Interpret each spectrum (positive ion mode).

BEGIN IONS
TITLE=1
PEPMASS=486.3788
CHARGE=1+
81.070 25 C6H9+
83.086 12 C6H11+
95.086 31 C7H11+
107.086 15 C8H11+
109.102 24 C8H13+
121.101 16 C9H13+
123.081 15
123.117 20 C9H15+
133.101 13 C10H13+
135.117 13 C10H15+
169.086 98 C9H13O3+
183.102 13 C10H15O3+
375.290 100 C24H39O3+
417.335 13
END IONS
Likely formula C27H48O6 ([M+NH4]+, ion C27H52NO6+). (p = 0.98). RT 11.0 min.

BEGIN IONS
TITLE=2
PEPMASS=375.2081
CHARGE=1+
81.071 3
95.050 16
95.086 3
109.102 4
141.011 3
178.906 3
235.052 100 C12H12O3P+
305.130 49 C17H22O3P+
375.209 27 C22H32O3P+ precursor
END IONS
Likely formula C22H31O3P ([M+H]+, ion C22H32O3P+). (p = 0.93). RT 11.1 min.
Ranked candidates for C22H31O3P [M+H]+: bis[4-(2-methylbutan-2-yl)phenyl] hydrogen phosphite, CCC(C)(C)c1ccc(OP(O)Oc2ccc(C(C)(C)CC)cc2)cc1: 0.18 | bis(4-pentylphenyl) hydrogen phosphite, CCCCCc1ccc(OP(O)Oc2ccc(CCCCC)cc2)cc1: 0.03 | other: 0.79

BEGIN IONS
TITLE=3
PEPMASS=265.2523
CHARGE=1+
81.071 39 C6H9+
83.086 58 C6H11+
93.070 15 C7H9+
95.086 52 C7H11+
97.102 43 C7H13+
107.086 14 C8H11+
109.101 33 C8H13+
111.117 19 C8H15+
121.101 36 C9H13+
123.117 22 C9H15+
135.117 40 C10H15+
149.133 27 C11H17+
247.241 35
265.253 100 C18H33O+ precursor
END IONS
The ion is C18H33O+. (p = 1.00). RT 11.2 min.

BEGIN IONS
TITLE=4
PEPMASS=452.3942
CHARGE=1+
83.086 4 C6H11+
85.102 17 C6H13+
87.045 3
89.060 100
95.086 2
97.102 5 C7H13+
111.117 4 C8H15+
133.086 52
151.096 4 C6H15O4+
177.112 11
195.122 4
239.149 23
285.279 4
435.368 24 C24H51O6+
END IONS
Likely formula C24H50O6 ([M+NH4]+, ion C24H54NO6+). (p = 0.97). RT 11.3 min.
Ranked candidates for C24H50O6 [M+NH4]+: CCCCCCCCCCCCCCOCCOCCOCCOCCOCCO: 0.54 | other: 0.46

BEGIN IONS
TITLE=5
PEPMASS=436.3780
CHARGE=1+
77.060 3
87.045 26 C4H7O2+
89.060 5
95.086 5 C7H11+
103.076 6
109.102 17 C8H13+
119.086 3
136.112 3
137.096 4 C9H13O+
154.123 91 C9H16NO+
163.096 13
172.133 100 C9H18NO2+
418.368 4
436.374 3
END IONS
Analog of FA 18:1 amide of gamma-aminobutyric acid; mass difference +68.0626, +C5H8. 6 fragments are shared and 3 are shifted. Likely C27H49NO3, observed as [M+H]+. The formula is firmer than the structure. RT 11.4 min.

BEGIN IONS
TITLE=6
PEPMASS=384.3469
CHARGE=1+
81.070 24 C6H9+
83.086 34 C6H11+
95.086 25 C7H11+
97.102 34 C7H13+
100.076 11 C5H10NO+
109.102 16 C8H13+
111.117 16 C8H15+
114.092 11 C6H12NO+
121.101 17 C9H13+
135.117 20 C10H15+
149.132 15 C11H17+
303.305 24 C22H39+
321.315 33 C22H41O+
338.342 100 C22H44NO+
END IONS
Likely formula C23H45NO3 ([M+H]+, ion C23H46NO3+). (p = 0.98). RT 11.5 min.
Ranked candidates for C23H45NO3 [M+H]+: 23-amino-23-oxotricosanoic acid, NC(=O)CCCCCCCCCCCCCCCCCCCCCC(=O)O: 0.14 | other: 0.86

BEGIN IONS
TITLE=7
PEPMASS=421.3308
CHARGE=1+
81.071 52 C6H9+
95.086 83 C7H11+
107.086 40 C8H11+
109.102 54 C8H13+
119.086 32 C9H11+
121.101 35 C9H13+
133.101 29 C10H13+
135.117 29 C10H15+
143.071 38 C7H11O3+
177.091 30 C11H13O2+
299.273 39 C22H35+
301.289 50 C22H37+
385.310 100 C26H41O2+
403.320 99 C26H43O3+
END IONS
The ion is C26H45O4+. (p = 1.00). RT 11.5 min.

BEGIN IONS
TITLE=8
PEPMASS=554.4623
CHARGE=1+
81.071 6 C6H9+
83.086 5 C6H11+
85.102 15 C6H13+
87.045 6 C4H7O2+
89.060 100
97.102 6 C7H13+
109.102 5 C8H13+
133.086 49
177.113 12
210.185 34 C13H24NO+
227.212 7
327.200 11
491.458 7
537.435 11
END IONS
The ion is C29H64NO8+. (p = 1.00). RT 11.5 min.

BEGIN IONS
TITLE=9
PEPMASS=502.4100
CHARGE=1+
81.071 20 C6H9+
83.086 13 C6H11+
85.102 8 C6H13+
93.070 4 C7H9+
95.086 19 C7H11+
97.102 7 C7H13+
109.102 61 C8H13+
119.086 5 C9H11+
123.117 6 C9H15+
155.106 18 C9H15O2+
173.117 20 C9H17O3+
229.143 59 C12H21O4+
313.273 79
467.373 100 C28H51O5+
END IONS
Tentative composition C28H56NO6+. RT 11.7 min.

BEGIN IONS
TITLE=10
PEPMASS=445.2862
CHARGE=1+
95.050 10
159.021 2
235.052 100 C12H12O3P+
305.130 70 C17H22O3P+
375.208 75 C22H32O3P+
END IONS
Likely formula C27H41O3P ([M+H]+, ion C27H42O3P+). (p = 0.91). RT 11.8 min.

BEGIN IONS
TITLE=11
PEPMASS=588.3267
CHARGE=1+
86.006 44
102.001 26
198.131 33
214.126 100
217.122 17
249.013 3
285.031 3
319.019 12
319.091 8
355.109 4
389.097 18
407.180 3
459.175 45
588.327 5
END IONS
Unassigned. RT 11.8 min.

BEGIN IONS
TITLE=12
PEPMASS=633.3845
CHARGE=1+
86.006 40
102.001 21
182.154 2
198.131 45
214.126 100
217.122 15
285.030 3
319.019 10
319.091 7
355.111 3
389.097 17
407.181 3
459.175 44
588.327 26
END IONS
Unknown. RT 11.8 min.

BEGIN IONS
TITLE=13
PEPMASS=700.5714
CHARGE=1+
81.071 19 C6H9+
83.086 12 C6H11+
85.102 19 C6H13+
95.086 30 C7H11+
101.060 18 C5H9O2+
109.102 18 C8H13+
111.044 35 C6H7O2+
129.055 21 C6H9O3+
185.081 62 C9H13O4+
299.258 13
313.273 19
427.305 42 C24H43O6+
441.321 40 C25H45O6+
537.488 100 C34H65O4+
END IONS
Tentative composition C40H78NO8+. RT 11.9 min.

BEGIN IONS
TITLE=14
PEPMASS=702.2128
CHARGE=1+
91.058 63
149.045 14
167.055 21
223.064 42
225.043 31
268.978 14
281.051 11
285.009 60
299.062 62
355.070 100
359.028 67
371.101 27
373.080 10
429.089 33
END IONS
No confident match or formula. RT 11.9 min.

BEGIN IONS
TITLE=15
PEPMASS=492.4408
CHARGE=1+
81.070 5 C6H9+
95.086 9 C7H11+
109.101 17 C8H13+
119.086 5 C9H11+
135.117 4
137.096 6 C9H13O+
154.123 84 C9H16NO+
172.133 100 C9H18NO2+
210.185 14 C13H24NO+
211.189 7
405.217 7
457.404 6 C31H53O2+
474.430 13
492.440 40 C31H58NO3+ precursor
END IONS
Tentative composition C31H58NO3+. (p = 0.87). RT 12.1 min.

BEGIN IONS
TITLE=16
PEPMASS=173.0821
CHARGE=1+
80.050 3 C5H6N+
81.045 2
91.030 32 C5H3N2+
105.045 19 C6H5N2+
107.061 4 C6H7N2+
108.056 2
112.087 3
119.061 4 C7H7N2+
132.056 62 C7H6N3+
133.064 12 C7H7N3+•
146.071 24 C8H8N3+
150.066 15
158.058 3
173.082 100 C9H9N4+ precursor
END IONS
The ion is C9H9N4+. (p = 0.99). RT 12.2 min.

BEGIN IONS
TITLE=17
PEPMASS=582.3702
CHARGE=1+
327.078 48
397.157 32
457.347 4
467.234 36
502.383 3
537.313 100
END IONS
Unassigned. RT 12.5 min.

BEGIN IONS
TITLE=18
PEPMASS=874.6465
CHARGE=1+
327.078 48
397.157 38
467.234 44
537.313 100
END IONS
Unknown. RT 12.5 min.

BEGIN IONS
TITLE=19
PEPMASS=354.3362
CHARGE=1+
81.071 91 C6H9+
83.086 76 C6H11+
95.086 100 C7H11+
97.102 90 C7H13+
109.102 42 C8H13+
111.117 46 C8H15+
121.102 31 C9H13+
123.117 21 C9H15+
133.101 21 C10H13+
135.117 29 C10H15+
149.133 21 C11H17+
301.289 24 C22H37+
313.330 24
319.300 50 C22H39O+
END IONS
The ion is C22H44NO2+. (p = 0.96). RT 12.5 min.

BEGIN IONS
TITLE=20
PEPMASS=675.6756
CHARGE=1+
81.071 16 C6H9+
83.086 23 C6H11+
95.086 20 C7H11+
97.102 25 C7H13+
109.102 13 C8H13+
111.081 8 C7H11O+
111.117 13 C8H15+
114.092 10 C6H12NO+
121.101 11 C9H13+
135.117 17 C10H15+
149.133 12 C11H17+
303.304 22 C22H39+
321.315 30 C22H41O+
338.342 100 C22H44NO+
END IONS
The ion is C44H87N2O2+. (p = 0.99). RT 12.5 min.

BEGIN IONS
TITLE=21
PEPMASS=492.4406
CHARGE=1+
81.071 4 C6H9+
91.055 2
93.070 2 C7H9+
95.086 5 C7H11+
109.102 21 C8H13+
111.117 2 C8H15+
119.086 3
137.097 7
154.123 82 C9H16NO+
172.133 100 C9H18NO2+
456.421 4
457.404 6
474.431 14
492.441 35 C31H58NO3+ precursor
END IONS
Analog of FA 22:1 amide of gamma-aminobutyric acid; mass difference +68.0626, +C5H8. 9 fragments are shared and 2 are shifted. Ion C31H58NO3+, neutral C31H57NO3. Treat the relationship as a lead only. RT 12.5 min.

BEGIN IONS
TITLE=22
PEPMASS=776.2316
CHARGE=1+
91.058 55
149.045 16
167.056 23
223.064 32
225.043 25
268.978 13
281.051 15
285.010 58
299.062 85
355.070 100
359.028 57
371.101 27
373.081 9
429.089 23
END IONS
No annotation. RT 12.5 min.

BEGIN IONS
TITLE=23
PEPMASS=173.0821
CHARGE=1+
78.034 2
80.050 3 C5H6N+
91.030 33 C5H3N2+
100.113 3
105.045 15 C6H5N2+
112.087 3
119.061 5 C7H7N2+
122.071 3
128.143 3
132.056 61 C7H6N3+
133.063 11 C7H7N3+•
146.071 26 C8H8N3+
150.066 16
173.082 100 C9H9N4+ precursor
END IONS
The ion is C9H9N4+. (p = 0.93). RT 12.9 min.

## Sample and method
Mass spectrometer: Q Exactive
Run type: blank
Study: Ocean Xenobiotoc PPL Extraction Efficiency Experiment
